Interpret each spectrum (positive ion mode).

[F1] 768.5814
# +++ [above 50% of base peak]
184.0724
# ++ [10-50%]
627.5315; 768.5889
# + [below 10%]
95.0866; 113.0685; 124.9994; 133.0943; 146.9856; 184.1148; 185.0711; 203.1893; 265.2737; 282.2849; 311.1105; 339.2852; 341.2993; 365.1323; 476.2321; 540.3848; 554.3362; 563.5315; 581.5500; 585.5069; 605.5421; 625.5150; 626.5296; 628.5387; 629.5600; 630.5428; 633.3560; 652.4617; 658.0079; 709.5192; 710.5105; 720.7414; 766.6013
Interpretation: No annotation. RT 7.2 min.

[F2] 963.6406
# +++ [above 50% of base peak]
482.3241
# ++ [10-50%]
341.3052; 464.3102 [C23H47NO6P+]; 483.3215
# + [below 10%]
342.3071; 421.2692; 465.3166; 484.3300; 963.6547
Interpretation: Composition C46H97N2O14P2+; not identified further. Class: Glycerophospholipids. RT 7.4 min.

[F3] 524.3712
# +++ [above 50% of base peak]
184.0731
# ++ [10-50%]
104.1061 [C5H14NO+]; 341.3050 [C21H41O3+]; 524.3699 [C26H55NO7P+ (precursor)]
# + [below 10%]
125.0005; 185.0759; 258.1103; 342.3099; 506.3564 [C26H53NO6P+ (H2O lost)]
Interpretation: Level 3: LPC 18:0 | C26H54NO7P | [M+H]+. Branching and the place of the chain on the backbone are not determined. RT 7.4 min.

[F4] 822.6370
# +++ [above 50% of base peak]
184.0725
# ++ [10-50%]
185.0742
# + [below 10%]
77.0376; 155.0158; 179.1007; 187.1017; 222.0083; 251.0889; 257.1561; 275.2739; 297.1708; 337.2758; 338.2858; 339.2796; 341.3088; 393.0065; 393.3188; 418.2863; 464.3430; 465.3474 [C28H50O3P+]; 471.2748; 493.2972; 506.3629; 521.3759; 526.3182; 562.4268; 579.2038; 602.2775; 612.5895; 621.3190; 703.1952; 733.5005; 758.3787; 766.5759; 811.5302; 820.5092
Interpretation: Level 3: PC O-40:5 | C48H88NO7P | [M+H]+. RT 7.5 min.

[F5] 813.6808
# +++ [above 50% of base peak]
184.0726
# ++ [10-50%]
185.0739; 207.9972
# + [below 10%]
124.9985; 204.0883; 274.0921; 339.2885 [C21H39O3+]; 627.5263; 629.5452; 630.5574; 631.5685; 810.5833; 813.6855 [C47H94N2O6P+ (precursor)]
Interpretation: sphingomyelin; SM 42:2;O2; C47H93N2O6P; [M+H]+. RT 7.5 min.

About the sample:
Organism: Homo sapiens
Mass spectrometer: maXis
This injection: material: sputum; extract: ethyl acetate and methanol; clinical group: cystic fibrosis; method: Bruker maXis Impact II, C18 reversed-phase LC-MS/MS
Data set: Longitudinal CF Sputum Samples
